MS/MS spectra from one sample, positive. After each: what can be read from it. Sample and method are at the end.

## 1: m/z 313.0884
313.088 999 precursor
159.065 381 C7H11O4+
155.031 378 C5H8NaO4+
181.047 274 C7H10NaO4+
99.044 173 C5H7O2+
248.900 165
192.911 94
84.960 67
238.916 44
108.895 37
Best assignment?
C12H18NaO8+; most likely C12H18O8 as [M+Na]+. No structure assigned. (p = 0.96). Observed at 208 s.
Structure candidates for C12H18O8 [M+Na]+, most likely first: COC(=O)CCC(=O)OCCOC(=O)CCC(=O)OC 0.17; 2-(2-acetyloxypropanoyloxy)ethyl 2-acetyloxypropanoate, CC(=O)OC(C)C(=O)OCCOC(=O)C(C)OC(C)=O 0.11; 2,3-diacetyloxypropyl 2-acetyloxypropanoate, CC(=O)OCC(COC(=O)C(C)OC(C)=O)OC(C)=O 0.10; 2-(3-acetyloxypropanoyloxy)ethyl 3-acetyloxypropanoate, CC(=O)OCCC(=O)OCCOC(=O)CCOC(C)=O 0.09; other 0.53

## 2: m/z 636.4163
89.060 999 C4H9O2+
133.086 543 C6H13O3+
177.111 114 C8H17O4+
87.044 99 C4H7O2+
70.066 71
583.099 65
447.350 58
226.810 57
201.229 55
182.937 54
What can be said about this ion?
C28H62NO14+; most likely C28H58O14 as [M+NH4]+. No structure assigned. Class: Organooxygen compounds. (p = 0.90). Observed at 183 s.
Structure candidates for C28H58O14 [M+NH4]+, most likely first: CCOCCOCCOCCOCCOCCOCCOCCOCCOCCOCCOCCOCCOCCO 0.19; OCCOCCOCCOCCOCCOCCOCCCCOCCOCCOCCOCCOCCOCCO (in silico) 0.13; other 0.68

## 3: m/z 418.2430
201.112 999 C10H17O4+
129.055 532 C6H9O3+
111.044 411 C6H7O2+
147.065 268 C6H11O4+
183.102 257 C10H15O3+
401.216 225 C20H33O8+
101.060 205 C5H9O2+
55.055 125 C4H7+
248.901 72
329.158 59
Which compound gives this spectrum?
Ion formula C20H36NO8+; adduct and structure open. (p = 1.00). Observed at 318 s.

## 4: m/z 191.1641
59.050 999 C3H7O+
57.070 219 C4H9+
167.977 138
168.025 123
140.030 114
139.982 103
105.963 52
116.966 52
Identity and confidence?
C10H23O3+; most likely C10H22O3 as [M+H]+. No structure assigned. Class: Organooxygen compounds. (p = 0.98). Observed at 236 s.
Structure candidates for C10H22O3 [M+H]+, most likely first: 1-(1-butoxypropan-2-yloxy)propan-2-ol, CCCCOCC(C)OCC(C)O 0.21; 3-(3-butoxypropoxy)propan-1-ol, CCCCOCCCOCCCO (in silico) 0.05; 2-(2-butoxypropoxy)propan-1-ol, CCCCOC(C)COC(C)CO 0.04; other 0.70

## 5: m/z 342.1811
213.123 999 C10H17N2O3+
70.065 488 C4H8N+
87.044 323 C4H7O2+
130.065 269 C9H8N+
116.071 200 C5H10NO2+
103.039 180 C4H7O3+
89.060 109
214.127 51
86.096 50 C5H12N+
59.050 43 C3H7O+
Best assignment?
Best ion formula, uncertain: C19H24N3O3+. (p = 0.51). Observed at 158 s.

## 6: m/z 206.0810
118.065 999 C8H8N+
188.070 959 C11H10NO2+
160.076 945 C10H10NO+
73.065 882
146.060 669 C9H8NO+
130.065 579 C9H8N+
59.050 531
206.081 481 precursor
170.060 390 C11H8NO+
132.081 238 C9H10N+
Identity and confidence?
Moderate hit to Indolelactic acid, O=C(O)C(O)Cc1c[nH]c2ccccc12; C11H11NO3 as [M+H]+. The formula is firmer than the structure. Compound class: Organoheterocyclic compounds / Indoles and derivatives. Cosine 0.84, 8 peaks. Observed at 165 s.

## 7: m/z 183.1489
72.081 999 C4H10N+
57.070 121 C4H9+
100.076 106 C5H10NO+
156.138 90 C9H18NO+
113.964 81
131.974 44
73.084 20
Annotation?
Ion formula C10H19N2O+; adduct and structure open. (p = 1.00). Observed at 193 s.

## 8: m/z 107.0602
66.034 999 C4H4N+
107.060 100 precursor
81.057 94
80.050 77 C5H6N+
93.044 55 C5H5N2+
82.904 52
Which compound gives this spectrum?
Ion formula C6H7N2+; adduct and structure open. (p = 1.00). Observed at 634 s.

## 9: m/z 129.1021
87.092 999 C4H11N2+
70.065 440 C4H8N+
88.076 162 C4H10NO+
59.061 157 C2H7N2+
129.102 125 precursor
74.097 77 C4H12N+
87.055 62 C3H7N2O+
85.040 56 C3H5N2O+
57.070 53 C4H9+
88.050 46
Identity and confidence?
C6H13N2O+; most likely C6H12N2O as [M+H]+. No structure assigned. (p = 0.97). Observed at 703 s.
Structure candidates for C6H12N2O [M+H]+, most likely first: N-butanimidoylacetamide, CCCC(=N)NC(C)=O 0.11; CCN=C(C)NC(C)=O (in silico) 0.03; other 0.86

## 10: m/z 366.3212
89.060 999
195.123 921 C8H19O5+
85.101 809 C6H13+
57.070 680 C4H9+
349.295 581 C19H41O5+
71.086 554 C5H11+
133.086 505
90.977 197
177.112 162
151.096 63 C6H15O4+
Best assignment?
C19H44NO5+; most likely C19H40O5 as [M+NH4]+. No structure assigned. Class: Organooxygen compounds. (p = 0.98). Observed at 372 s.
Structure candidates for C19H40O5 [M+NH4]+, most likely first: 2-[2-[2-(2-undecoxyethoxy)ethoxy]ethoxy]ethanol, CCCCCCCCCCCOCCOCCOCCOCCO 0.50; 2-[2-[2-[2-(9-methyldecoxy)ethoxy]ethoxy]ethoxy]ethanol, CC(C)CCCCCCCCOCCOCCOCCOCCO 0.04; other 0.46

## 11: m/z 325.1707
325.171 999 precursor
109.045 840 C7H6F+ fluorobenzyl
262.102 377 C18H13FN+
116.049 125 C8H6N+
234.071 104
58.066 62 C3H8N+ dimethyliminium
166.065 61 C12H8N+
247.079 44
307.160 41 C20H20FN2+
263.105 40
What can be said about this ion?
Putatively Citalopram (C20H21FN2O, [M+H]+): N(C)(C)CCCC1(c2ccc(F)cc2)OCc2cc(C#N)ccc21. (Benzenoids / Benzene and substituted derivatives). Observed at 234 s.

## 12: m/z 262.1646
227.128 999 C12H19O4+
191.106 631 C12H15O2+
181.122 620 C11H17O2+
111.044 267 C6H7O2+
163.112 136 C11H15O+
209.117 130 C12H17O3+
109.101 83 C8H13+
90.977 76
116.053 73
62.040 54
Best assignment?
Ion formula C12H24NO5+; adduct and structure open. (p = 1.00). Observed at 210 s.

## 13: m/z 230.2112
177.164 999 C13H21+
97.101 610 C7H13+
69.070 597 C5H9+
121.101 544 C9H13+
95.085 474 C7H11+
83.085 443 C6H11+
195.174 438 C13H23O+
212.200 307 C13H26NO+
135.117 290 C10H15+
81.070 268 C6H9+
What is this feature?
Ion formula C13H28NO2+; adduct and structure open. Class: Fatty Acyls. (p = 0.99). Observed at 268 s.

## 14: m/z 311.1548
109.045 999 C7H6F+
311.155 583 precursor
262.102 522 C18H13FN+
293.144 160 C19H18FN2+
116.049 146
234.071 117 C16H9FN+
247.080 65
166.065 56
280.113 51
263.105 42
Identity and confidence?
Formula C19H19FN2O, ion [M+H]+. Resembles N-desmethyl-citalopram (CNCCCC1(c2ccc(F)cc2)OCc2cc(C#N)ccc21) but not peak for peak; possibly an isomer. Observed at 231 s.

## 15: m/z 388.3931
388.394 999 precursor
91.054 468 C7H7+
296.330 243 C20H42N+
58.066 85 C3H8N+
202.112 52
66.894 44
66.923 40
58.026 37
What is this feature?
N-Benzyldimethylstearyl ammonium, CCCCCCCCCCCCCCCCCC[N+](C)(C)Cc1ccccc1 or a close isomer (C27H50N, [M]+). Class: Benzene and substituted derivatives. (p = 0.95). Observed at 460 s.
Structure candidates for C27H50N [M]+, most likely first: N-Benzyldimethylstearyl ammonium, CCCCCCCCCCCCCCCCCC[N+](C)(C)Cc1ccccc1 0.48; other 0.52

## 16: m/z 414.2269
119.086 999 C9H11+
135.080 144 C9H11O+
129.054 58 C6H9O3+
107.085 49 C8H11+
120.089 41
133.065 20
Annotation?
Ion formula C24H32NO5+; adduct and structure open. (p = 0.99). Observed at 388 s.

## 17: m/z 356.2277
87.044 999 C4H7O2+
101.060 172 C5H9O2+
89.060 115 C4H9O2+
326.951 43
314.174 41
59.049 40 C3H7O+
193.844 39
70.065 37
103.039 36
90.977 35
What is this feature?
C15H34NO8+; most likely C15H30O8 as [M+NH4]+. No structure assigned. (p = 0.95). Observed at 176 s.

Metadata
Organism: Homo sapiens
Instrument: Q Exactive
This injection: time: 19:00 h; material: saliva; extract: 80% methanol
Study: SEED - Saliva Dataset
MassIVE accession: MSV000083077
